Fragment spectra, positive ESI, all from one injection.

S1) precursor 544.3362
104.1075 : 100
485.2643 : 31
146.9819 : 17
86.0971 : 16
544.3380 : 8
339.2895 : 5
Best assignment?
C26H52NO7P, seen as [M+Na]+: LPC 18:1. Belongs to lysophosphatidylcholine. RT 271 s.
Fragment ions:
- 544.3380 = C26H52NNaO7P+ precursor
- 485.2643 = C23H43NaO7P+ loss of C3H9N
- 339.2895 = C21H39O3+
- 146.9819 = C2H5NaO4P+
- 104.1075 = C5H14NO+
- 86.0971 = C5H12N+

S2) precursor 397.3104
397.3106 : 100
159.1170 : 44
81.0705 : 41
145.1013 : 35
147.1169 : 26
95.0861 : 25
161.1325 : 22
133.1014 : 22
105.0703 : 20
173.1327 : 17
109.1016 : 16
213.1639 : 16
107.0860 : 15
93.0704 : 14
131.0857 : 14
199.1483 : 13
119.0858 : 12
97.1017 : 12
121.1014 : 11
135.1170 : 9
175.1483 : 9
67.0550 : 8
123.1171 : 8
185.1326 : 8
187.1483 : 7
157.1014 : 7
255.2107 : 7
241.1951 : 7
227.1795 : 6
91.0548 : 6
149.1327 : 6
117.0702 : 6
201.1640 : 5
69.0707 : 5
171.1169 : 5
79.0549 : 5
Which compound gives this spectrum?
The ion is C27H41O2+. Class: Steroids and steroid derivatives. Confidence 1.00. RT 271 s.
Fragment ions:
- 397.3106 = C27H41O2+ precursor
- 255.2107 = C19H27+ loss of C8H14O2
- 241.1951 = C18H25+ loss of C9H16O2
- 227.1795 = C17H23+ loss of C10H18O2
- 213.1639 = C16H21+ loss of C11H20O2
- 201.1640 = C15H21+ loss of C12H20O2
- 199.1483 = C15H19+ loss of C12H22O2
- 187.1483 = C14H19+
- 185.1326 = C14H17+
- 175.1483 = C13H19+
- 173.1327 = C13H17+
- 171.1169 = C13H15+
- 161.1325 = C12H17+
- 159.1170 = C12H15+
- 157.1014 = C12H13+
- 149.1327 = C11H17+
- 147.1169 = C11H15+
- 145.1013 = C11H13+
- 135.1170 = C10H15+
- 133.1014 = C10H13+
- 131.0857 = C10H11+
- 123.1171 = C9H15+
- 121.1014 = C9H13+
- 119.0858 = C9H11+
- 117.0702 = C9H9+
- 109.1016 = C8H13+
- 107.0860 = C8H11+
- 105.0703 = C8H9+
- 97.1017 = C7H13+
- 95.0861 = C7H11+
- 93.0704 = C7H9+
- 91.0548 = C7H7+
- 81.0705 = C6H9+
- 79.0549 = C6H7+
- 69.0707 = C5H9+
- 67.0550 = C5H7+

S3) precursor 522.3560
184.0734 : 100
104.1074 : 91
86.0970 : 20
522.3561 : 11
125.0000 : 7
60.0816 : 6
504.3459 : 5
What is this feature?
Fragments are those of a lysophosphatidylcholine. Mass fits LPC 18:1, C26H52NO7P, as [M+H]+. RT 274 s.
Fragment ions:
- 522.3561 = C26H53NO7P+ precursor
- 504.3459 = C26H51NO6P+ loss of H2O
- 184.0734 = C5H15NO4P+
- 125.0000 = C2H6O4P+
- 104.1074 = C5H14NO+
- 86.0970 = C5H12N+
- 60.0816 = C3H10N+

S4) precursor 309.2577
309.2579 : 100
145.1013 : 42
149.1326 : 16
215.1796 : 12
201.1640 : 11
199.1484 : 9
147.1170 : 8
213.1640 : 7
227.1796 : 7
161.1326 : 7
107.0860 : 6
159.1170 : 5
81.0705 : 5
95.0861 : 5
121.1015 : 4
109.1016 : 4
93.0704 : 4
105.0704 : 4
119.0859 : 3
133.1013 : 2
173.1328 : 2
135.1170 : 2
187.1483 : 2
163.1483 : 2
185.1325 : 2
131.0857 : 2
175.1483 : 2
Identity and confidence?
The ion is C23H33+. Possibly formed in the source. Confidence 0.96. RT 276 s.
Fragment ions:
- 309.2579 = C23H33+ precursor
- 227.1796 = C17H23+ loss of C6H10
- 215.1796 = C16H23+ loss of C7H10
- 213.1640 = C16H21+ loss of C7H12
- 201.1640 = C15H21+ loss of C8H12
- 199.1484 = C15H19+ loss of C8H14
- 187.1483 = C14H19+ loss of C9H14
- 185.1325 = C14H17+ loss of C9H16
- 175.1483 = C13H19+ loss of C10H14
- 173.1328 = C13H17+ loss of C10H16
- 163.1483 = C12H19+ loss of C11H14
- 161.1326 = C12H17+ loss of C11H16
- 159.1170 = C12H15+ loss of C11H18
- 149.1326 = C11H17+ loss of C12H16
- 147.1170 = C11H15+ loss of C12H18
- 145.1013 = C11H13+ loss of C12H20
- 135.1170 = C10H15+ loss of C13H18
- 133.1013 = C10H13+ loss of C13H20
- 131.0857 = C10H11+ loss of C13H22
- 121.1015 = C9H13+ loss of C14H20
- 119.0859 = C9H11+ loss of C14H22
- 109.1016 = C8H13+
- 107.0860 = C8H11+
- 105.0704 = C8H9+
- 95.0861 = C7H11+
- 93.0704 = C7H9+
- 81.0705 = C6H9+

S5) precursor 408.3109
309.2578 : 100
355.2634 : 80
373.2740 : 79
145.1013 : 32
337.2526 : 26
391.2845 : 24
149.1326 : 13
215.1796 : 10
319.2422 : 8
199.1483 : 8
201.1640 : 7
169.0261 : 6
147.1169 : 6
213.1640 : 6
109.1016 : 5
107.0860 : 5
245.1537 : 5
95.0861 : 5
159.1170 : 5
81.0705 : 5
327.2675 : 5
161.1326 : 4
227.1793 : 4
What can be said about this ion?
C24H38O4, [M+NH4]+: 12-Ketolithocholic acid or an isomer (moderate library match). CC(CCC(=O)O)C1CCC2C3CCC4CC(O)CCC4(C)C3CC(=O)C12C. Compound class: Steroids and steroid derivatives. RT 277 s.
Fragment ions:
- 391.2845 = C24H39O4+ loss of NH3
- 373.2740 = C24H37O3+ loss of H2O + NH3
- 355.2634 = C24H35O2+ loss of 2 H2O + NH3
- 337.2526 = C24H33O+ loss of H9NO3
- 309.2578 = C23H33+ loss of CH9NO4
- 215.1796 = C16H23+ loss of C8H19NO4
- 213.1640 = C16H21+ loss of C8H21NO4
- 201.1640 = C15H21+
- 199.1483 = C15H19+
- 161.1326 = C12H17+
- 159.1170 = C12H15+
- 149.1326 = C11H17+
- 147.1169 = C11H15+
- 145.1013 = C11H13+
- 109.1016 = C8H13+
- 107.0860 = C8H11+
- 95.0861 = C7H11+
- 81.0705 = C6H9+

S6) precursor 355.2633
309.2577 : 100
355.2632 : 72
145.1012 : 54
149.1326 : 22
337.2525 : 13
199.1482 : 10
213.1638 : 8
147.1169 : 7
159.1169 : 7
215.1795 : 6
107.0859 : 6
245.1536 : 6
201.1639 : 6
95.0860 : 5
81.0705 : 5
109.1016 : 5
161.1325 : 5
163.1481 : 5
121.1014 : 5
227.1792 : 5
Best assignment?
The ion is C24H35O2+. Class: Steroids and steroid derivatives. Possibly formed in the source. Confidence 1.00. RT 278 s.
Fragment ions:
- 355.2632 = C24H35O2+ precursor
- 337.2525 = C24H33O+ loss of H2O
- 309.2577 = C23H33+ loss of CH2O2
- 245.1536 = C16H21O2+ loss of C8H14
- 227.1792 = C17H23+ loss of C7H12O2
- 215.1795 = C16H23+ loss of C8H12O2
- 213.1638 = C16H21+ loss of C8H14O2
- 201.1639 = C15H21+ loss of C9H14O2
- 199.1482 = C15H19+ loss of C9H16O2
- 163.1481 = C12H19+ loss of C12H16O2
- 161.1325 = C12H17+ loss of C12H18O2
- 159.1169 = C12H15+ loss of C12H20O2
- 149.1326 = C11H17+
- 147.1169 = C11H15+
- 145.1012 = C11H13+
- 121.1014 = C9H13+
- 109.1016 = C8H13+
- 107.0859 = C8H11+
- 95.0860 = C7H11+
- 81.0705 = C6H9+

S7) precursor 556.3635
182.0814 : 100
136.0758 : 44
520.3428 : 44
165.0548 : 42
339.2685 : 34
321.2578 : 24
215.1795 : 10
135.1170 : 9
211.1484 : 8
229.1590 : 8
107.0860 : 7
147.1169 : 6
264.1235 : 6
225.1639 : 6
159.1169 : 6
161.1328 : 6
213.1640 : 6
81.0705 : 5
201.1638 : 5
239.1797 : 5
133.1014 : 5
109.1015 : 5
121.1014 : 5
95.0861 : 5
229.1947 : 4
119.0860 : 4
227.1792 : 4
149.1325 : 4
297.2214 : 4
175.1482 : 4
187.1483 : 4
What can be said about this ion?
Tyr-DCA, CC(CCC(=O)NC(Cc1ccc(O)cc1)C(=O)O)C1CCC2C3CCC4CC(O)CCC4(C)C3CC(O)C12C or a close isomer (C33H49NO6, [M+H]+). Class: Steroids and steroid derivatives. Confidence 0.97. RT 278 s.
Possible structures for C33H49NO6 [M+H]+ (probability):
- Tyr-DCA, CC(CCC(=O)NC(Cc1ccc(O)cc1)C(=O)O)C1CCC2C3CCC4CC(O)CCC4(C)C3CC(O)C12C 44%
- Tyr-CDCA, CC(CCC(=O)NC(Cc1ccc(O)cc1)C(=O)O)C1CCC2C3C(O)CC4CC(O)CCC4(C)C3CCC12C 8%
- other 48%
Fragment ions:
- 520.3428 = C33H46NO4+ loss of 2 H2O
- 339.2685 = C24H35O+
- 321.2578 = C24H33+
- 297.2214 = C21H29O+
- 264.1235 = C14H18NO4+
- 239.1797 = C18H23+
- 229.1947 = C17H25+
- 229.1590 = C16H21O+
- 227.1792 = C17H23+
- 225.1639 = C17H21+
- 215.1795 = C16H23+
- 213.1640 = C16H21+
- 211.1484 = C16H19+
- 201.1638 = C15H21+
- 187.1483 = C14H19+
- 182.0814 = C9H12NO3+
- 175.1482 = C13H19+
- 165.0548 = C9H9O3+
- 161.1328 = C12H17+
- 159.1169 = C12H15+
- 149.1325 = C11H17+
- 147.1169 = C11H15+
- 136.0758 = C8H10NO+
- 135.1170 = C10H15+
- 133.1014 = C10H13+
- 121.1014 = C9H13+
- 119.0860 = C9H11+
- 109.1015 = C8H13+
- 107.0860 = C8H11+
- 95.0861 = C7H11+
- 81.0705 = C6H9+

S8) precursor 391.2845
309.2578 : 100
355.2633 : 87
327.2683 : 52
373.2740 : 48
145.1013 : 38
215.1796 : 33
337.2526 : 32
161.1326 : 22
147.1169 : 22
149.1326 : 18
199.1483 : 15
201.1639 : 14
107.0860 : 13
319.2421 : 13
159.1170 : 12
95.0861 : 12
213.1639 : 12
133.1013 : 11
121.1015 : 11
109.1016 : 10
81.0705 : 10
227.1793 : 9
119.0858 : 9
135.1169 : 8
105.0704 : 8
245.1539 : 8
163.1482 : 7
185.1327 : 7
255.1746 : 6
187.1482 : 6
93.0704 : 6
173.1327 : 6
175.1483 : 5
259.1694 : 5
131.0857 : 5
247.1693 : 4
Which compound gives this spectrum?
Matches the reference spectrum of 12-Ketolithocholic acid. Formula C24H38O4, ion [M+H]+, structure OC1CCC2(C)C(CCC3C2CC(=O)C2(C)C(C(C)CCC(=O)O)CCC32)C1. (Steroids and steroid derivatives) May be an in-source fragment of S5. RT 280 s.
Fragment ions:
- 373.2740 = C24H37O3+ loss of H2O
- 355.2633 = C24H35O2+ loss of 2 H2O
- 337.2526 = C24H33O+ loss of 3 H2O
- 327.2683 = C23H35O+ loss of CH2O2 + H2O
- 319.2421 = C24H31+ loss of H8O4
- 309.2578 = C23H33+ loss of CH6O4
- 259.1694 = C17H23O2+ loss of C7H16O2
- 245.1539 = C16H21O2+ loss of C8H18O2
- 227.1793 = C17H23+ loss of C7H16O4
- 215.1796 = C16H23+ loss of C8H16O4
- 213.1639 = C16H21+ loss of C8H18O4
- 201.1639 = C15H21+ loss of C9H18O4
- 199.1483 = C15H19+ loss of C9H20O4
- 187.1482 = C14H19+
- 185.1327 = C14H17+
- 175.1483 = C13H19+
- 173.1327 = C13H17+
- 163.1482 = C12H19+
- 161.1326 = C12H17+
- 159.1170 = C12H15+
- 149.1326 = C11H17+
- 147.1169 = C11H15+
- 145.1013 = C11H13+
- 135.1169 = C10H15+
- 133.1013 = C10H13+
- 131.0857 = C10H11+
- 121.1015 = C9H13+
- 119.0858 = C9H11+
- 109.1016 = C8H13+
- 107.0860 = C8H11+
- 105.0704 = C8H9+
- 95.0861 = C7H11+
- 93.0704 = C7H9+
- 81.0705 = C6H9+

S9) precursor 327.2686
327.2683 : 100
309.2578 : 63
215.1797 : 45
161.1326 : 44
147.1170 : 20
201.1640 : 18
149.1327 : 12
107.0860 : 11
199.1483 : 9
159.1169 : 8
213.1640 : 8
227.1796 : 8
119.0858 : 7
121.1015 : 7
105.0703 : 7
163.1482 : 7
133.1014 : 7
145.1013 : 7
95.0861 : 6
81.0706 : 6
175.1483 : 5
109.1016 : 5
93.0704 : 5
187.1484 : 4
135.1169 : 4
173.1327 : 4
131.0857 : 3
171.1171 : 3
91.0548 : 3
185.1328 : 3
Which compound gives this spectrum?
The ion is C23H35O+. Class: Steroids and steroid derivatives. Confidence 1.00. May be an in-source fragment of S8. RT 281 s.
Fragment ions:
- 327.2683 = C23H35O+ precursor
- 309.2578 = C23H33+ loss of H2O
- 227.1796 = C17H23+ loss of C6H12O
- 215.1797 = C16H23+ loss of C7H12O
- 213.1640 = C16H21+ loss of C7H14O
- 201.1640 = C15H21+ loss of C8H14O
- 199.1483 = C15H19+ loss of C8H16O
- 187.1484 = C14H19+ loss of C9H16O
- 185.1328 = C14H17+ loss of C9H18O
- 175.1483 = C13H19+ loss of C10H16O
- 173.1327 = C13H17+ loss of C10H18O
- 171.1171 = C13H15+ loss of C10H20O
- 163.1482 = C12H19+ loss of C11H16O
- 161.1326 = C12H17+ loss of C11H18O
- 159.1169 = C12H15+ loss of C11H20O
- 149.1327 = C11H17+ loss of C12H18O
- 147.1170 = C11H15+ loss of C12H20O
- 145.1013 = C11H13+ loss of C12H22O
- 135.1169 = C10H15+ loss of C13H20O
- 133.1014 = C10H13+ loss of C13H22O
- 131.0857 = C10H11+ loss of C13H24O
- 121.1015 = C9H13+
- 119.0858 = C9H11+
- 109.1016 = C8H13+
- 107.0860 = C8H11+
- 105.0703 = C8H9+
- 95.0861 = C7H11+
- 93.0704 = C7H9+
- 91.0548 = C7H7+
- 81.0706 = C6H9+

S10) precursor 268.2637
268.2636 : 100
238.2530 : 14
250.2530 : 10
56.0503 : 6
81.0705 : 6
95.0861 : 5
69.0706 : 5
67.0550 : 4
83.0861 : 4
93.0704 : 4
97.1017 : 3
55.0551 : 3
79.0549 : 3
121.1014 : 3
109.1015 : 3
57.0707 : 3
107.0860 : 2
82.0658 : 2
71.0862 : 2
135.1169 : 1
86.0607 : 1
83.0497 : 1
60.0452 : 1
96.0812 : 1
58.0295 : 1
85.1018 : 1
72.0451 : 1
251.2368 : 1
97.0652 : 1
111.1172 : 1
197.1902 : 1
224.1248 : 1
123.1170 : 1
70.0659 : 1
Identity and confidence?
The ion is C17H34NO+. Confidence 1.00. RT 285 s.
Fragment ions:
- 268.2636 = C17H34NO+ precursor
- 251.2368 = C17H31O+ loss of NH3
- 250.2530 = C17H32N+ loss of H2O
- 238.2530 = C16H32N+ loss of CH2O
- 197.1902 = C13H25O+ loss of C4H9N
- 135.1169 = C10H15+ loss of C7H19NO
- 123.1170 = C9H15+ loss of C8H19NO
- 121.1014 = C9H13+ loss of C8H21NO
- 111.1172 = C8H15+ loss of C9H19NO
- 109.1015 = C8H13+ loss of C9H21NO
- 107.0860 = C8H11+ loss of C9H23NO
- 97.1017 = C7H13+ loss of C10H21NO
- 97.0652 = C6H9O+ loss of C11H25N
- 96.0812 = C6H10N+ loss of C11H24O
- 95.0861 = C7H11+ loss of C10H23NO
- 93.0704 = C7H9+ loss of C10H25NO
- 86.0607 = C4H8NO+ loss of C13H26
- 85.1018 = C6H13+ loss of C11H21NO
- 83.0861 = C6H11+ loss of C11H23NO
- 83.0497 = C5H7O+ loss of C12H27N
- 82.0658 = C5H8N+ loss of C12H26O
- 81.0705 = C6H9+ loss of C11H25NO
- 79.0549 = C6H7+ loss of C11H27NO
- 72.0451 = C3H6NO+ loss of C14H28
- 71.0862 = C5H11+ loss of C12H23NO
- 70.0659 = C4H8N+ loss of C13H26O
- 69.0706 = C5H9+ loss of C12H25NO
- 67.0550 = C5H7+
- 60.0452 = C2H6NO+
- 58.0295 = C2H4NO+
- 57.0707 = C4H9+
- 56.0503 = C3H6N+
- 55.0551 = C4H7+

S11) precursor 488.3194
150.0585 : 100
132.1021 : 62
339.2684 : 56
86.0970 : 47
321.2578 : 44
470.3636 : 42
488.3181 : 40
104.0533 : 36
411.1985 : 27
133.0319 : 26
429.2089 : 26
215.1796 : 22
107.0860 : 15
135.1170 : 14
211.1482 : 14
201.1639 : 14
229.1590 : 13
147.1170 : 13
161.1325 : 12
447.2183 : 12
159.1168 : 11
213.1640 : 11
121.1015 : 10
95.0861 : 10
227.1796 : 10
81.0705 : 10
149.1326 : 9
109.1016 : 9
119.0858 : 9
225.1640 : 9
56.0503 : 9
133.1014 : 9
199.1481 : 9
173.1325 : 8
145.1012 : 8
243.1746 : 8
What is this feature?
The ion is C29H46NO3S+. Class: Steroids and steroid derivatives. Confidence 0.99. RT 290 s.
Fragment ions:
- 488.3181 = C29H46NO3S+ precursor
- 339.2684 = C24H35O+ loss of C5H11NO2S
- 321.2578 = C24H33+ loss of C5H13NO3S
- 243.1746 = C17H23O+
- 229.1590 = C16H21O+
- 227.1796 = C17H23+
- 225.1640 = C17H21+
- 215.1796 = C16H23+
- 213.1640 = C16H21+
- 211.1482 = C16H19+
- 201.1639 = C15H21+
- 199.1481 = C15H19+
- 173.1325 = C13H17+
- 161.1325 = C12H17+
- 159.1168 = C12H15+
- 150.0585 = C5H12NO2S+
- 149.1326 = C11H17+
- 147.1170 = C11H15+
- 145.1012 = C11H13+
- 135.1170 = C10H15+
- 133.1014 = C10H13+
- 133.0319 = C5H9O2S+
- 132.1021 = C6H14NO2+
- 121.1015 = C9H13+
- 119.0858 = C9H11+
- 109.1016 = C8H13+
- 107.0860 = C8H11+
- 104.0533 = C4H10NS+
- 95.0861 = C7H11+
- 86.0970 = C5H12N+
- 81.0705 = C6H9+
- 56.0503 = C3H6N+

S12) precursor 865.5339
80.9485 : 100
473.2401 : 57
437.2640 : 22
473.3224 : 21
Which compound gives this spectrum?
No confident match or formula. RT 295 s.

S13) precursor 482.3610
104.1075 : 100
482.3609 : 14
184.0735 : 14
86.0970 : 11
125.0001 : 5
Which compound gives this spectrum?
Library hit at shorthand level: LPC O-16:0 | C24H52NO6P | [M+H]+. Belongs to ether lysophosphatidylcholine. RT 295 s.
Fragment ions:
- 482.3609 = C24H53NO6P+ precursor
- 184.0735 = C5H15NO4P+
- 125.0001 = C2H6O4P+
- 104.1075 = C5H14NO+
- 86.0970 = C5H12N+

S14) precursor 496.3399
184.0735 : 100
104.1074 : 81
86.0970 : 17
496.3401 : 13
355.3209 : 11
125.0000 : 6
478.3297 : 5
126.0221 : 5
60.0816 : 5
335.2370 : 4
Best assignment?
The ion is C24H51NO7P+. Class: Glycerophospholipids. Confidence 1.00. RT 297 s.
Fragment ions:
- 496.3401 = C24H51NO7P+ precursor
- 478.3297 = C24H49NO6P+ loss of H2O
- 355.3209 = C22H43O3+ loss of C2H8NO4P
- 184.0735 = C5H15NO4P+
- 125.0000 = C2H6O4P+
- 104.1074 = C5H14NO+
- 86.0970 = C5H12N+
- 60.0816 = C3H10N+

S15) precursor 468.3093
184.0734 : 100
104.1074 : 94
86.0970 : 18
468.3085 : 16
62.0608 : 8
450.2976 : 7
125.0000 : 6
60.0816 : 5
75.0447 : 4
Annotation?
Lipid: LPC 14:0 (C22H46NO7P, [M+H]+). The spectrum gives chain length, not branching or attachment site. RT 300 s.
Fragment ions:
- 468.3085 = C22H47NO7P+ precursor
- 450.2976 = C22H45NO6P+ loss of H2O
- 184.0734 = C5H15NO4P+
- 125.0000 = C2H6O4P+
- 104.1074 = C5H14NO+
- 86.0970 = C5H12N+
- 75.0447 = C3H7O2+
- 62.0608 = C2H8NO+
- 60.0816 = C3H10N+

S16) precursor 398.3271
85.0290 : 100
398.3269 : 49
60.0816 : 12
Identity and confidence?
The ion is C23H44NO4+. Class: Fatty Acyls. Confidence 1.00. RT 303 s.
Fragment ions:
- 398.3269 = C23H44NO4+ precursor
- 85.0290 = C4H5O2+
- 60.0816 = C3H10N+

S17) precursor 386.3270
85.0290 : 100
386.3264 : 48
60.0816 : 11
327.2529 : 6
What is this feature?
Fragments are those of a acylcarnitine. Mass fits CAR 15:0, C22H43NO4, as [M+H]+. Branching and the place of the chain on the backbone are not determined. RT 304 s.
Fragment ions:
- 386.3264 = C22H44NO4+ precursor
- 327.2529 = C19H35O4+ loss of C3H9N
- 85.0290 = C4H5O2+
- 60.0816 = C3H10N+

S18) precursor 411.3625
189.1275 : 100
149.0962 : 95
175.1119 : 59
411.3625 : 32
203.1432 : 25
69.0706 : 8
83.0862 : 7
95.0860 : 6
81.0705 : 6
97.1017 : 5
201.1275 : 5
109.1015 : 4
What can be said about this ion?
The ion is C29H47O+. Class: Prenol lipids. Confidence 0.99. RT 305 s.
Fragment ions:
- 411.3625 = C29H47O+ precursor
- 203.1432 = C14H19O+
- 201.1275 = C14H17O+
- 189.1275 = C13H17O+
- 175.1119 = C12H15O+
- 149.0962 = C10H13O+
- 109.1015 = C8H13+
- 97.1017 = C7H13+
- 95.0860 = C7H11+
- 83.0862 = C6H11+
- 81.0705 = C6H9+
- 69.0706 = C5H9+

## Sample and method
Organism or sample type: Mus musculus
MS platform: Q Exactive
Sample: material: feces; treatment: no spike-in; genotype: ApoE knockout
Title: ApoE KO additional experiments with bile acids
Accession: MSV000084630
